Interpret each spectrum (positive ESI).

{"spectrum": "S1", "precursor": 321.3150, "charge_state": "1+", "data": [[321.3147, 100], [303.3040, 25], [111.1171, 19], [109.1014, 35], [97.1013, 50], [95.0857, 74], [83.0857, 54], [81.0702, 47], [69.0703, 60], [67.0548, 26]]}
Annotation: The ion is C22H41O+. Likely class: Fatty Acyls. (p = 1.00). RT 9.0 min.
Fragment ions: 67.0548 = C5H7+; 69.0703 = C5H9+; 81.0702 = C6H9+; 83.0857 = C6H11+; 95.0857 = C7H11+; 97.1013 = C7H13+; 109.1014 = C8H13+; 111.1171 = C8H15+; 303.3040 = C22H39+; 321.3147 = C22H41O+ (precursor)

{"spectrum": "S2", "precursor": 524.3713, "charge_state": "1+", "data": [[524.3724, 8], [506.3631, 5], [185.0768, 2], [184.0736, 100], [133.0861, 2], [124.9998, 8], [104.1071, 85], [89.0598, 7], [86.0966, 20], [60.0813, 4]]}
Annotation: [M+H]+ of LPC 18:0, C26H54NO7P (rule-based lipid annotation). RT 7.8 min.
Fragment ions: 60.0813 = C3H10N+; 86.0966 = C5H12N+; 104.1071 = C5H14NO+; 124.9998 = C2H6O4P+; 184.0736 = C5H15NO4P+; 506.3631 = C26H53NO6P+; 524.3724 = C26H55NO7P+ (precursor)

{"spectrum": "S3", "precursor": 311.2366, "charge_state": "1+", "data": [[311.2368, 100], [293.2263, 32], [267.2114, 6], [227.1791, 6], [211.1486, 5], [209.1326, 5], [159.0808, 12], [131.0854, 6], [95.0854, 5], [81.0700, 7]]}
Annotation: The ion is C22H31O+. (p = 0.99). RT 8.6 min.
Fragment ions: 81.0700 = C6H9+; 95.0854 = C7H11+; 131.0854 = C10H11+; 159.0808 = C11H11O+; 209.1326 = C16H17+; 211.1486 = C16H19+; 227.1791 = C17H23+; 267.2114 = C20H27+; 293.2263 = C22H29+; 311.2368 = C22H31O+ (precursor)

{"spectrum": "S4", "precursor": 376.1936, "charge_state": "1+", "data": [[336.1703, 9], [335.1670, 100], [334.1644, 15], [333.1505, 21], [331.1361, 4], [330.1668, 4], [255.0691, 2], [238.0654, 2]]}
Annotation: Not annotated. RT 7.9 min.

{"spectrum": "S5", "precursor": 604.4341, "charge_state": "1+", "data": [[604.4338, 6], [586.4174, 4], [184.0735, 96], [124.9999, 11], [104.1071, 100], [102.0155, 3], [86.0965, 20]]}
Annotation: Lipid: LPC 24:2 (C32H62NO7P, [M+H]+). RT 7.9 min.
Fragment ions: 86.0965 = C5H12N+; 104.1071 = C5H14NO+; 124.9999 = C2H6O4P+; 184.0735 = C5H15NO4P+; 604.4338 = C32H63NO7P+ (precursor)

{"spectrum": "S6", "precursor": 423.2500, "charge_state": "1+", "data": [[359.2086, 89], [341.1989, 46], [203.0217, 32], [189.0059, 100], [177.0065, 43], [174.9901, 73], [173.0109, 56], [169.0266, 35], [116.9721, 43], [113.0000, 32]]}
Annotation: Unassigned. RT 8.9 min.

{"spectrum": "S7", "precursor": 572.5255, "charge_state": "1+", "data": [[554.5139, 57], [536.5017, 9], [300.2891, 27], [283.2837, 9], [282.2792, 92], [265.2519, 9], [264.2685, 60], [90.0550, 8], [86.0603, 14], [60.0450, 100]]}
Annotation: Likely formula C34H69NO5 ([M+H]+, ion C34H70NO5+). Likely class: Sphingolipids. (p = 0.97). RT 9.2 min.
Fragment ions: 60.0450 = C2H6NO+; 86.0603 = C4H8NO+; 90.0550 = C3H8NO2+; 264.2685 = C18H34N+; 265.2519 = C18H33O+; 282.2792 = C18H36NO+; 300.2891 = C18H38NO2+; 554.5139 = C34H68NO4+

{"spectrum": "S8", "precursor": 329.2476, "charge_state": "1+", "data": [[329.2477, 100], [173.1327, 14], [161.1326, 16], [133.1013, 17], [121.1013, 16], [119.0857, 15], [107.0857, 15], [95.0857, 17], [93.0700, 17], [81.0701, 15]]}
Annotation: The ion is C22H33O2+. Likely class: Fatty Acyls. (p = 1.00). RT 7.7 min.
Fragment ions: 81.0701 = C6H9+; 93.0700 = C7H9+; 95.0857 = C7H11+; 107.0857 = C8H11+; 119.0857 = C9H11+; 121.1013 = C9H13+; 133.1013 = C10H13+; 161.1326 = C12H17+; 173.1327 = C13H17+; 329.2477 = C22H33O2+ (precursor)

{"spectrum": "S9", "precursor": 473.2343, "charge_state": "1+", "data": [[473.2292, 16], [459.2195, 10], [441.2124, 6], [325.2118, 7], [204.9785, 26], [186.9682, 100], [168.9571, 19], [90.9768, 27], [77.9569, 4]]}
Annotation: Unknown. RT 7.9 min.

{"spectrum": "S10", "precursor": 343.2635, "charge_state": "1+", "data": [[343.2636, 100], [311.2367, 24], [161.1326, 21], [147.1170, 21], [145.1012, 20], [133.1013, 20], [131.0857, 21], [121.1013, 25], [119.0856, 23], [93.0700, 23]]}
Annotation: The ion is C23H35O2+. Likely class: Fatty Acyls. (p = 1.00). RT 8.6 min.
Fragment ions: 93.0700 = C7H9+; 119.0856 = C9H11+; 121.1013 = C9H13+; 131.0857 = C10H11+; 133.1013 = C10H13+; 145.1012 = C11H13+; 147.1170 = C11H15+; 161.1326 = C12H17+; 311.2367 = C22H31O+; 343.2636 = C23H35O2+ (precursor)

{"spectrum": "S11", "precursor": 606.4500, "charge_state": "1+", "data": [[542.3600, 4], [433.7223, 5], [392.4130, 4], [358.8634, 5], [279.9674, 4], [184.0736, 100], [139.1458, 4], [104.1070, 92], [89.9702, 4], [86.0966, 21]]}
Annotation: lysophosphatidylcholine; LPC 24:1; C32H64NO7P; [M+H]+. The chain is known only by its carbons and double bonds. RT 8.4 min.
Fragment ions: 86.0966 = C5H12N+; 104.1070 = C5H14NO+; 184.0736 = C5H15NO4P+

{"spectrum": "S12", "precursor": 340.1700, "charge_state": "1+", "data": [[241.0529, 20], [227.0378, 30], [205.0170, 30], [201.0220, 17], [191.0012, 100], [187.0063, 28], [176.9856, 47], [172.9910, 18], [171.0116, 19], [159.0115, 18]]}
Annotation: No confident match or formula. RT 7.9 min.

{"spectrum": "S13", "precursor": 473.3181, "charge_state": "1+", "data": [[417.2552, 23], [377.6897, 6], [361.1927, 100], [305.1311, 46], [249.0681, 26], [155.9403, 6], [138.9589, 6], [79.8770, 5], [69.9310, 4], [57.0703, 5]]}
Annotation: Likely formula C29H45O3P ([M+H]+, ion C29H46O3P+). Likely class: Benzene and substituted derivatives. (p = 0.91). RT 9.1 min.
Fragment ions: 57.0703 = C4H9+; 249.0681 = C13H14O3P+; 305.1311 = C17H22O3P+; 361.1927 = C21H30O3P+; 417.2552 = C25H38O3P+
Chance of each structure for C29H45O3P [M+H]+: 0.25 CC(C)(C)c1ccc(OP(C)(=O)Oc2ccc(C(C)(C)C)cc2C(C)(C)C)c(C(C)(C)C)c1; 0.14 bis(2,4-ditert-butylphenyl) methyl phosphite, COP(Oc1ccc(C(C)(C)C)cc1C(C)(C)C)Oc1ccc(C(C)(C)C)cc1C(C)(C)C; 0.11 Cc1cc(C(C)(C)C)c(OP(O)Oc2ccc(C(C)(C)C)cc2C(C)(C)C)c(C(C)(C)C)c1; 0.50 not listed

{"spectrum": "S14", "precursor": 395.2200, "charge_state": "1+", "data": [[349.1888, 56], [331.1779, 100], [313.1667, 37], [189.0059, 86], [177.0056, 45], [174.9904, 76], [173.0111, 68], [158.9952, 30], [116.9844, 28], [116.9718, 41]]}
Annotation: Unknown. RT 8.2 min.

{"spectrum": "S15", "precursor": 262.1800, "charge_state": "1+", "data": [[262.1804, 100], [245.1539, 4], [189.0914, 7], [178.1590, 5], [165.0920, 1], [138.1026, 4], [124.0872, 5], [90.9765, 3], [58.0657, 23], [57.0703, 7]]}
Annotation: The ion is C16H24NO2+. (p = 1.00). RT 11.8 min.
Fragment ions: 57.0703 = C4H9+; 58.0657 = C3H8N+; 165.0920 = C10H13O2+; 178.1590 = C12H20N+; 189.0914 = C12H13O2+; 245.1539 = C16H21O2+; 262.1804 = C16H24NO2+ (precursor)

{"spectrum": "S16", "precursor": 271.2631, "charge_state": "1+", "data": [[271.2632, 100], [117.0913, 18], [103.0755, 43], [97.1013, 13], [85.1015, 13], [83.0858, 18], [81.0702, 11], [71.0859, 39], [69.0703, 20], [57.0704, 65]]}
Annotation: Likely formula C17H34O2 ([M+H]+, ion C17H35O2+). Likely class: Fatty Acyls. (p = 0.98). RT 9.2 min.
Fragment ions: 57.0704 = C4H9+; 69.0703 = C5H9+; 71.0859 = C5H11+; 81.0702 = C6H9+; 83.0858 = C6H11+; 85.1015 = C6H13+; 97.1013 = C7H13+; 103.0755 = C5H11O2+; 117.0913 = C6H13O2+; 271.2632 = C17H35O2+ (precursor)
Chance of each structure for C17H34O2 [M+H]+: 0.38 Methyl hexadecanoate, CCCCCCCCCCCCCCCC(=O)OC; 0.62 not listed

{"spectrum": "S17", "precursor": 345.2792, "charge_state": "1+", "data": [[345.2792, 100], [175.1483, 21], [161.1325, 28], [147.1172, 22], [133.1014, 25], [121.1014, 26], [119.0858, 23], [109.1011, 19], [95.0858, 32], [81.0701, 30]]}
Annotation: The ion is C23H37O2+. (p = 1.00). RT 8.8 min.
Fragment ions: 81.0701 = C6H9+; 95.0858 = C7H11+; 109.1011 = C8H13+; 119.0858 = C9H11+; 121.1014 = C9H13+; 133.1014 = C10H13+; 147.1172 = C11H15+; 161.1325 = C12H17+; 175.1483 = C13H19+; 345.2792 = C23H37O2+ (precursor)

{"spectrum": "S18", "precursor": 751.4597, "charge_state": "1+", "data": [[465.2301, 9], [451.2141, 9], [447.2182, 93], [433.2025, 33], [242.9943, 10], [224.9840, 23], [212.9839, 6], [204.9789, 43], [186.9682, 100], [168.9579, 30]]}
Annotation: Not annotated. RT 7.8 min.

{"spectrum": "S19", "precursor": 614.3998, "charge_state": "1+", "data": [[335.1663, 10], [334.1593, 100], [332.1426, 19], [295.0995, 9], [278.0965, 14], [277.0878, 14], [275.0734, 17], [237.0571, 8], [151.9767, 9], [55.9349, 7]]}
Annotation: Unknown. RT 7.9 min.

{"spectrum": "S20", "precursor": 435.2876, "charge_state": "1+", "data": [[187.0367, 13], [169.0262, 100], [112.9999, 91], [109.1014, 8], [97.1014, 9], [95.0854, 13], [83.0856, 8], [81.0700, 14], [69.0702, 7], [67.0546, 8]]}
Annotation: Likely formula C22H43O6P ([M+H]+, ion C22H44O6P+). (p = 0.98). RT 8.2 min.
Fragment ions: 67.0546 = C5H7+; 69.0702 = C5H9+; 81.0700 = C6H9+; 83.0856 = C6H11+; 95.0854 = C7H11+; 97.1014 = C7H13+; 109.1014 = C8H13+; 112.9999 = CH6O4P+; 169.0262 = C4H10O5P+; 187.0367 = C4H12O6P+
Chance of each structure for C22H43O6P [M+H]+: 0.15 CCCCCCCCC=CCCCCCCC=COCC(O)COP(=O)(O)OC (in silico); 0.85 not listed

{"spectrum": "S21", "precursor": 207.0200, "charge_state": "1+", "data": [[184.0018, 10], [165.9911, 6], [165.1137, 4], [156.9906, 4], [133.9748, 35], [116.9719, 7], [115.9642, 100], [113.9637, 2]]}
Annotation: Not annotated. RT 8.7 min.

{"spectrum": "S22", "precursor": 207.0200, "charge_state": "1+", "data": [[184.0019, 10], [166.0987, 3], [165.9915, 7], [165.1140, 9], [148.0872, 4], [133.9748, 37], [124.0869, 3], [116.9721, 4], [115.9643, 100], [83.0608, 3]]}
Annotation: No annotation. RT 11.7 min.

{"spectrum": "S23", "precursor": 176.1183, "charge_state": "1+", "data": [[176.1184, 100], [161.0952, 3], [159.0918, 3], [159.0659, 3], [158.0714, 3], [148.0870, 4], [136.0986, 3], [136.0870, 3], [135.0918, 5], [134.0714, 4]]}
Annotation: The ion is C10H14N3+. (p = 0.99). RT 11.8 min.
Fragment ions: 134.0714 = C7H8N3+; 135.0918 = C8H11N2+; 136.0870 = C7H10N3+; 148.0870 = C8H10N3+; 159.0918 = C10H11N2+; 161.0952 = C9H11N3+•; 176.1184 = C10H14N3+ (precursor)

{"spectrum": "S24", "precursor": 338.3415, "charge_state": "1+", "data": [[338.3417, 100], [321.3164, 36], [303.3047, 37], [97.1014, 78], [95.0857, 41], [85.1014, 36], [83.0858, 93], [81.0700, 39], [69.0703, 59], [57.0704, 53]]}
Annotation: FA 22:1 amide, C22H43NO, [M+H]+ (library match). Compound class: fatty acid amide. RT 9.0 min.
Fragment ions: 57.0704 = C4H9+; 69.0703 = C5H9+; 81.0700 = C6H9+; 83.0858 = C6H11+; 85.1014 = C6H13+; 95.0857 = C7H11+; 97.1014 = C7H13+; 303.3047 = C22H39+; 321.3164 = C22H41O+; 338.3417 = C22H44NO+ (precursor)

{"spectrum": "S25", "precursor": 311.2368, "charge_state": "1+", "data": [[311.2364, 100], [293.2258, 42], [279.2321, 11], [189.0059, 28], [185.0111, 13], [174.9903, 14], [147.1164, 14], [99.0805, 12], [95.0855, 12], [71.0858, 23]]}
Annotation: The ion is C22H31O+. (p = 0.97). RT 7.8 min.
Fragment ions: 71.0858 = C5H11+; 95.0855 = C7H11+; 99.0805 = C6H11O+; 147.1164 = C11H15+; 293.2258 = C22H29+; 311.2364 = C22H31O+ (precursor)

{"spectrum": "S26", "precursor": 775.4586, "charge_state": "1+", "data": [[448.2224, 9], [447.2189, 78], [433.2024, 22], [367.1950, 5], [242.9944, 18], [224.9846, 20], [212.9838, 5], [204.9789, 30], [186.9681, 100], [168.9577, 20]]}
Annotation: Not annotated. RT 7.7 min.

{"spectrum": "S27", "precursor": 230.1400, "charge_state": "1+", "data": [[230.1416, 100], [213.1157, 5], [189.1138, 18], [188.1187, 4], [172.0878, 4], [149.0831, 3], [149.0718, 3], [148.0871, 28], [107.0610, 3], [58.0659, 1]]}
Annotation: The ion is C12H16N5+. Likely class: Diazines. (p = 1.00). RT 11.8 min.
Fragment ions: 58.0659 = C3H8N+; 107.0610 = C6H7N2+; 148.0871 = C8H10N3+; 149.0831 = C7H9N4+; 172.0878 = C10H10N3+; 188.1187 = C11H14N3+; 189.1138 = C10H13N4+; 230.1416 = C12H16N5+ (precursor)

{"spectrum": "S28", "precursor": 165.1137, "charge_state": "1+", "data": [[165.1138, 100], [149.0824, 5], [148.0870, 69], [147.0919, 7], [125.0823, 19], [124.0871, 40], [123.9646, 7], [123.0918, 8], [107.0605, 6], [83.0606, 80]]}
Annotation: The ion is C8H13N4+. (p = 1.00). RT 11.8 min.
Fragment ions: 83.0606 = C4H7N2+; 107.0605 = C6H7N2+; 123.0918 = C7H11N2+; 124.0871 = C6H10N3+; 125.0823 = C5H9N4+; 148.0870 = C8H10N3+; 149.0824 = C7H9N4+; 165.1138 = C8H13N4+ (precursor)

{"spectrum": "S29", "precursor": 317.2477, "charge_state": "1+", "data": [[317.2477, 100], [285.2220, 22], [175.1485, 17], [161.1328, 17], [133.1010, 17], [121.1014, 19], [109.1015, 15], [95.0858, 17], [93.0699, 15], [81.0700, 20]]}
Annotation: The ion is C21H33O2+. (p = 1.00). RT 8.4 min.
Fragment ions: 81.0700 = C6H9+; 93.0699 = C7H9+; 95.0858 = C7H11+; 109.1015 = C8H13+; 121.1014 = C9H13+; 133.1010 = C10H13+; 161.1328 = C12H17+; 175.1485 = C13H19+; 285.2220 = C20H29O+; 317.2477 = C21H33O2+ (precursor)

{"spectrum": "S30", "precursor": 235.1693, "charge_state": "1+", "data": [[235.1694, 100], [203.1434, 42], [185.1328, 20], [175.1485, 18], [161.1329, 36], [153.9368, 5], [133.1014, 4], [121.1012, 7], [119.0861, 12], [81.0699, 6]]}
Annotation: The ion is C15H23O2+. (p = 1.00). RT 8.7 min.
Fragment ions: 81.0699 = C6H9+; 119.0861 = C9H11+; 121.1012 = C9H13+; 133.1014 = C10H13+; 161.1329 = C12H17+; 175.1485 = C13H19+; 185.1328 = C14H17+; 203.1434 = C14H19O+; 235.1694 = C15H23O2+ (precursor)

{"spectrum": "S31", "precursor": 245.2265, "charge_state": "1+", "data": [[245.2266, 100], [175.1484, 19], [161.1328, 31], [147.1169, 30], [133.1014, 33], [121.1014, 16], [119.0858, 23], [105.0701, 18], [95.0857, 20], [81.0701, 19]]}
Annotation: The ion is C18H29+. (p = 1.00). RT 7.9 min.
Fragment ions: 81.0701 = C6H9+; 95.0857 = C7H11+; 105.0701 = C8H9+; 119.0858 = C9H11+; 121.1014 = C9H13+; 133.1014 = C10H13+; 147.1169 = C11H15+; 161.1328 = C12H17+; 175.1484 = C13H19+; 245.2266 = C18H29+ (precursor)

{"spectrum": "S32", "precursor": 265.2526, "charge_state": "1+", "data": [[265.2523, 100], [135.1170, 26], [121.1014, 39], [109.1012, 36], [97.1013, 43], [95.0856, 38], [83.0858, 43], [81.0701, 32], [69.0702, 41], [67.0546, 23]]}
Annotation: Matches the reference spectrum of FA 18:1: C18H34O2, ion [M+H-H2O]+. Class: fatty acid. RT 8.4 min.
Fragment ions: 67.0546 = C5H7+; 69.0702 = C5H9+; 81.0701 = C6H9+; 83.0858 = C6H11+; 95.0856 = C7H11+; 97.1013 = C7H13+; 109.1012 = C8H13+; 121.1014 = C9H13+; 135.1170 = C10H15+; 265.2523 = C18H33O+ (precursor)

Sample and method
Species: Mus musculus
MS platform: Q Exactive
Method: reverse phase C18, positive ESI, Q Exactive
Extract: methanol-water (1:1)
Project: ABX 3D Mouse Plates 1-16
